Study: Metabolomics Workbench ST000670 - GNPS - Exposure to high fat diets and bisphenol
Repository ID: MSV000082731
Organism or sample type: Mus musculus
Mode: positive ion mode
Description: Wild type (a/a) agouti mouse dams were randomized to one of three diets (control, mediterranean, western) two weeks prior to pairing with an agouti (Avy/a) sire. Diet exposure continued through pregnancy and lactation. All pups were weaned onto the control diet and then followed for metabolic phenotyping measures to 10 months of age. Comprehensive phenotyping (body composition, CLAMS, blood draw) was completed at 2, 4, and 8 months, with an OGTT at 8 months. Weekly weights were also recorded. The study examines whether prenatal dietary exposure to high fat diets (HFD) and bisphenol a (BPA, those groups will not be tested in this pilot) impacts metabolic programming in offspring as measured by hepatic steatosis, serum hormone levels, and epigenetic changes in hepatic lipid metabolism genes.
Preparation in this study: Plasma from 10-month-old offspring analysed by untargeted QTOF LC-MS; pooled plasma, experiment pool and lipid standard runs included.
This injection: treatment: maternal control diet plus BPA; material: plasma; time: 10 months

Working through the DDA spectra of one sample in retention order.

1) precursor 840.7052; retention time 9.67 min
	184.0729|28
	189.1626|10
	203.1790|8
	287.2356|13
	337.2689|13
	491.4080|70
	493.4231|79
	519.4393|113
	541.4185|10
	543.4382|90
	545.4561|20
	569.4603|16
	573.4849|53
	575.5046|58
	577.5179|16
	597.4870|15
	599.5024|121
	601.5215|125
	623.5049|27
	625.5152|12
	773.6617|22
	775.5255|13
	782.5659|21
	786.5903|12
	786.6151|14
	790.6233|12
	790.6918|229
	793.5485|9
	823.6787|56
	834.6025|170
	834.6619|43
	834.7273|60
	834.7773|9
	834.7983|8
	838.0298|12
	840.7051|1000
Composition C53H94NO6+; not identified further. Class: Glycerolipids.
Assigned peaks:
- 840.7051 C53H94NO6+ (precursor)
- 823.6787 C53H91O6+ (loss of NH3)
- 790.6918 C49H92NO6+ (loss of C4H2)
- 773.6617 C49H89O6+ (loss of C4H5N)
- 625.5152 C41H69O4+
- 623.5049 C41H67O4+
- 601.5215 C39H69O4+
- 599.5024 C39H67O4+
- 597.4870 C39H65O4+
- 577.5179 C37H69O4+
- 573.4849 C37H65O4+
- 545.4561 C35H61O4+
- 543.4382 C35H59O4+
- 519.4393 C33H59O4+
- 493.4231 C31H57O4+
- 491.4080 C31H55O4+
- 287.2356 C20H31O+
- 189.1626 C14H21+
- 184.0729 C9H12O4+•

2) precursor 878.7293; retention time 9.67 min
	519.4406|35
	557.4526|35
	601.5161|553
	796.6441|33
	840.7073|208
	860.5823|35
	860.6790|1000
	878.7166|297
No confident match or formula.

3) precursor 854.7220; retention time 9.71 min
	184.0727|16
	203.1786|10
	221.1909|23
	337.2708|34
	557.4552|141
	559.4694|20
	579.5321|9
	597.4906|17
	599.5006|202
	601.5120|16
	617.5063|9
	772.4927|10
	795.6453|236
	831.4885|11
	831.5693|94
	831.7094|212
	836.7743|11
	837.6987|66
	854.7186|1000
[M+NH4]+ of TG 51:6, C54H92O6 (rule-based lipid annotation). Sum composition; the individual chains are not resolved.
Assigned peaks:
- 854.7186 C54H96NO6+ (precursor)
- 837.6987 C54H93O6+ (loss of NH3)
- 795.6453 C51H87O6+ (loss of C3H9N)
- 599.5006 C39H67O4+
- 559.4694 C36H63O4+
- 557.4552 C36H61O4+
- 337.2708 C21H37O3+
- 221.1909 C15H25O+
- 203.1786 C15H23+

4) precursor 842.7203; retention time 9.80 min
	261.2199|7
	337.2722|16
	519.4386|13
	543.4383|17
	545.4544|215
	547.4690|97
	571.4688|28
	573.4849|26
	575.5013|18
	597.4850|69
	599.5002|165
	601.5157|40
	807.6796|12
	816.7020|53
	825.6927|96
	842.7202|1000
Composition C53H96NO6+; not identified further.
Assigned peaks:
- 842.7202 C53H96NO6+ (precursor)
- 825.6927 C53H93O6+ (loss of NH3)
- 816.7020 C51H94NO6+ (loss of C2H2)
- 807.6796 C53H91O5+ (loss of H2O + NH3)
- 601.5157 C39H69O4+
- 599.5002 C39H67O4+
- 597.4850 C39H65O4+
- 575.5013 C37H67O4+
- 573.4849 C37H65O4+
- 571.4688 C37H63O4+
- 547.4690 C35H63O4+
- 545.4544 C35H61O4+
- 543.4383 C35H59O4+
- 519.4386 C33H59O4+
- 337.2722 C21H37O3+

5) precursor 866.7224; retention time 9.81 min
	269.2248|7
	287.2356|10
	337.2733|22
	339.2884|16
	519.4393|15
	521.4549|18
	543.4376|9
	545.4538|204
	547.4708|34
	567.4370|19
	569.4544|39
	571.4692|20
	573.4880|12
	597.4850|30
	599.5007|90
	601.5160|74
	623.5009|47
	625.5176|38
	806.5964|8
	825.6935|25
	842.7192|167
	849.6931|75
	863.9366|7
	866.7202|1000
Composition C55H96NO6+; not identified further. Class: Glycerolipids.
Assigned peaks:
- 866.7202 C55H96NO6+ (precursor)
- 849.6931 C55H93O6+ (loss of NH3)
- 825.6935 C53H93O6+ (loss of C2H3N)
- 625.5176 C41H69O4+
- 623.5009 C41H67O4+
- 601.5160 C39H69O4+
- 599.5007 C39H67O4+
- 597.4850 C39H65O4+
- 573.4880 C37H65O4+
- 571.4692 C37H63O4+
- 569.4544 C37H61O4+
- 567.4370 C37H59O4+
- 547.4708 C35H63O4+
- 545.4538 C35H61O4+
- 543.4376 C35H59O4+
- 521.4549 C33H61O4+
- 519.4393 C33H59O4+
- 339.2884 C21H39O3+
- 337.2733 C21H37O3+
- 287.2356 C20H31O+

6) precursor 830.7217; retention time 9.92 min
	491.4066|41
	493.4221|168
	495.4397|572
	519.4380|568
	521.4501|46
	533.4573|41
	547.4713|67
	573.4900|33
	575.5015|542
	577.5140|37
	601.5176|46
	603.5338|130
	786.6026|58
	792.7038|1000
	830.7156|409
Composition C52H96NO6+; not identified further.
Assigned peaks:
- 830.7156 C52H96NO6+ (precursor)
- 792.7038 C49H94NO6+ (loss of C3H2)
- 603.5338 C39H71O4+
- 601.5176 C39H69O4+
- 575.5015 C37H67O4+
- 547.4713 C35H63O4+
- 533.4573 C34H61O4+
- 519.4380 C33H59O4+
- 495.4397 C31H59O4+
- 493.4221 C31H57O4+
- 491.4066 C31H55O4+

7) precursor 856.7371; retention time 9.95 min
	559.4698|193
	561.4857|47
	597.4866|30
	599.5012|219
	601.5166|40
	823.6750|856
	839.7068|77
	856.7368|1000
Lipid: TG 51:5 (C54H94O6, [M+NH4]+). Only the total of carbons and double bonds is known.
Assigned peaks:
- 856.7368 C54H98NO6+ (precursor)
- 839.7068 C54H95O6+ (loss of NH3)
- 601.5166 C39H69O4+
- 599.5012 C39H67O4+
- 561.4857 C36H65O4+
- 559.4698 C36H63O4+

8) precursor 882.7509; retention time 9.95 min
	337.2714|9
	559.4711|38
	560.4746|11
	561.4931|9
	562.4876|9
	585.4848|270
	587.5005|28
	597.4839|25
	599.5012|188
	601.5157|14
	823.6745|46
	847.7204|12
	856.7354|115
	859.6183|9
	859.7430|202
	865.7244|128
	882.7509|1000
Composition C56H100NO6+; not identified further.
Assigned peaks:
- 882.7509 C56H100NO6+ (precursor)
- 865.7244 C56H97O6+ (loss of NH3)
- 856.7354 C54H98NO6+ (loss of C2H2)
- 847.7204 C56H95O5+ (loss of H2O + NH3)
- 823.6745 C53H91O6+ (loss of C3H9N)
- 601.5157 C39H69O4+
- 599.5012 C39H67O4+
- 597.4839 C39H65O4+
- 587.5005 C38H67O4+
- 585.4848 C38H65O4+
- 559.4711 C36H63O4+

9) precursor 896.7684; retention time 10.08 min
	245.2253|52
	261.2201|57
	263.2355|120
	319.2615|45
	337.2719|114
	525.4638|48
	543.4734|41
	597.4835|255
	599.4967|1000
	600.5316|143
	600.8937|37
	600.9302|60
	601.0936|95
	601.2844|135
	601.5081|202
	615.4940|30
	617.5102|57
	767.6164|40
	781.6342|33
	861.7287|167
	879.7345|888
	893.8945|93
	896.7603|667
Precursor ion composition C57H102NO6+; no structure assigned.
Assigned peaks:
- 896.7603 C57H102NO6+ (precursor)
- 861.7287 C57H97O5+ (loss of H2O + NH3)
- 617.5102 C39H69O5+
- 601.5081 C38H67NO4+•
- 600.5316 C39H70NO3+
- 597.4835 C39H65O4+
- 543.4734 C36H63O3+
- 525.4638 C36H61O2+
- 337.2719 C21H37O3+
- 319.2615 C21H35O2+
- 263.2355 C18H31O+
- 261.2201 C18H29O+
- 245.2253 C18H29+

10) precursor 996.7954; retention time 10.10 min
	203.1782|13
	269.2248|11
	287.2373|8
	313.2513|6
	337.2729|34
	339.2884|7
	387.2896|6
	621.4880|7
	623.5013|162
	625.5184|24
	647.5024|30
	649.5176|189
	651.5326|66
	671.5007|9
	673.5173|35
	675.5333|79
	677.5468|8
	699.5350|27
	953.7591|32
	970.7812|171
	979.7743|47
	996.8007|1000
Composition C65H106NO6+; not identified further.
Assigned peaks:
- 996.8007 C65H106NO6+ (precursor)
- 979.7743 C65H103O6+ (loss of NH3)
- 970.7812 C63H104NO6+ (loss of C2H2)
- 953.7591 C63H101O6+ (loss of C2H5N)
- 699.5350 C47H71O4+
- 677.5468 C45H73O4+
- 675.5333 C45H71O4+
- 673.5173 C45H69O4+
- 671.5007 C45H67O4+
- 651.5326 C43H71O4+
- 649.5176 C43H69O4+
- 647.5024 C43H67O4+
- 625.5184 C41H69O4+
- 623.5013 C41H67O4+
- 337.2729 C21H37O3+
- 287.2373 C20H31O+
- 269.2248 C20H29+
- 203.1782 C15H23+

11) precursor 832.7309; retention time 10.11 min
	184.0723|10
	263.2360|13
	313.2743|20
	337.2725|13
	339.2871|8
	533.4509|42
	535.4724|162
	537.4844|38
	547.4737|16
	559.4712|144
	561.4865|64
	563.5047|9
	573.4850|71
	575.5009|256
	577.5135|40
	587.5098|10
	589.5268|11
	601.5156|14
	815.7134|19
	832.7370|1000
Composition C52H98NO6+; not identified further.
Assigned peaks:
- 832.7370 C52H98NO6+ (precursor)
- 815.7134 C52H95O6+ (loss of NH3)
- 601.5156 C39H69O4+
- 577.5135 C37H69O4+
- 575.5009 C37H67O4+
- 573.4850 C37H65O4+
- 561.4865 C36H65O4+
- 559.4712 C36H63O4+
- 547.4737 C35H63O4+
- 537.4844 C34H65O4+
- 535.4724 C34H63O4+
- 337.2725 C21H37O3+
- 313.2743 C19H37O3+
- 263.2360 C18H31O+

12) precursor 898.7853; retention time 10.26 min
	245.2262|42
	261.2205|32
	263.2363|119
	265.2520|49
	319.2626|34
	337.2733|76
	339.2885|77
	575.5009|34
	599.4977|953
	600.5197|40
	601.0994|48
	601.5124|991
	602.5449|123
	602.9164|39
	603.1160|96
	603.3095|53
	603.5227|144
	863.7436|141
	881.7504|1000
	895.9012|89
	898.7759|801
The ion is best explained as C57H104NO6+.
Assigned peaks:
- 898.7759 C57H104NO6+ (precursor)
- 863.7436 C57H99O5+ (loss of H2O + NH3)
- 603.5227 C38H69NO4+•
- 599.4977 C39H67O4+
- 339.2885 C21H39O3+
- 337.2733 C21H37O3+
- 265.2520 C18H33O+
- 263.2363 C18H31O+
- 245.2262 C18H29+

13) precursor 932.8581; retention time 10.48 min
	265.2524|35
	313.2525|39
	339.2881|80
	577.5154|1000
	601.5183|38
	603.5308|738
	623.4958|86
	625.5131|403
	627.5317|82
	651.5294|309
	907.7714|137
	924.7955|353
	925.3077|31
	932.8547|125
Ion C59H114NO6+, likely [M+NH4]+ of C59H110O6; structure open.
Assigned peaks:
- 932.8547 C59H114NO6+ (precursor)
- 603.5308 C39H71O4+
- 577.5154 C37H69O4+
- 339.2881 C21H39O3+

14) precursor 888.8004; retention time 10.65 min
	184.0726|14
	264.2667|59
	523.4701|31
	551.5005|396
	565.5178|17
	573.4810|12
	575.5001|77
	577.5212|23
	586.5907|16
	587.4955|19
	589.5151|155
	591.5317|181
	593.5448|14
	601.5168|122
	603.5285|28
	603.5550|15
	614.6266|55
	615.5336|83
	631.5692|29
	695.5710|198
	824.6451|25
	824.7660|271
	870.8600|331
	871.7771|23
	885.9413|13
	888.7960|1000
Composition C56H106NO6+; not identified further.
Assigned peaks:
- 888.7960 C56H106NO6+ (precursor)
- 871.7771 C56H103O6+ (loss of NH3)
- 824.7660 C51H102NO6+ (loss of C5H4)
- 615.5336 C40H71O4+
- 601.5168 C39H69O4+
- 591.5317 C38H71O4+
- 589.5151 C38H69O4+
- 577.5212 C37H69O4+
- 575.5001 C37H67O4+
- 565.5178 C36H69O4+
- 551.5005 C35H67O4+
- 523.4701 C33H63O4+
- 264.2667 C18H34N+

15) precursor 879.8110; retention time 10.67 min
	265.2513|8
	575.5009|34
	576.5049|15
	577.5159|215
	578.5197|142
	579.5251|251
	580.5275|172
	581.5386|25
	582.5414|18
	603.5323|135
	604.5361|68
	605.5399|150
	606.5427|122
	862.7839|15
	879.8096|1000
Formula C54H103NO6 ([M+NH4]+), rings plus double bonds: 4. No structure assigned.
Assigned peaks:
- 879.8096 C54H107N2O6+ (precursor)
- 862.7839 C54H104NO6+ (loss of NH3)
- 606.5427 C38H72NO4+
- 605.5399 C38H71NO4+•
- 603.5323 C34H71N2O6+
- 582.5414 C36H72NO4+
- 580.5275 C36H70NO4+
- 575.5009 C32H67N2O6+

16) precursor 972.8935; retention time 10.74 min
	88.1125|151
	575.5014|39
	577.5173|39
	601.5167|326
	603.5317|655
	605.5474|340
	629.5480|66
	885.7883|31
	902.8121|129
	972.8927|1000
Composition C62H118NO6+; not identified further.
Assigned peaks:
- 972.8927 C62H118NO6+ (precursor)
- 902.8121 C57H108NO6+ (loss of C5H10)
- 885.7883 C57H105O6+ (loss of C5H13N)
- 629.5480 C41H73O4+
- 605.5474 C39H73O4+
- 603.5317 C39H71O4+
- 601.5167 C39H69O4+
- 577.5173 C37H69O4+
- 575.5014 C37H67O4+

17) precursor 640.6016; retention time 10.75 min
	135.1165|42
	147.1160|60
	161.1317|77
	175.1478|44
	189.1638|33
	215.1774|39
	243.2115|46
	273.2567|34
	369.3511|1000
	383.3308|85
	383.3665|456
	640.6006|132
Level 3: CE 16:1 | C43H74O2 | [M+NH4]+.
Assigned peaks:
- 640.6006 C43H78NO2+ (precursor)
- 383.3665 C28H47+
- 383.3308 C27H43O+
- 369.3511 C27H45+
- 243.2115 C18H27+
- 175.1478 C13H19+
- 161.1317 C12H17+
- 147.1160 C11H15+
- 135.1165 C10H15+

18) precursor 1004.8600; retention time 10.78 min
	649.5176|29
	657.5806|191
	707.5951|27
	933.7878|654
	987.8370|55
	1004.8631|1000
Level 3: TG 62:8 | C65H110O6 | [M+NH4]+. Sum composition; the individual chains are not resolved.
Assigned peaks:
- 1004.8631 C65H114NO6+ (precursor)
- 987.8370 C65H111O6+ (loss of NH3)
- 933.7878 C61H105O6+ (loss of C4H9N)
- 707.5951 C47H79O4+
- 657.5806 C43H77O4+
- 649.5176 C43H69O4+
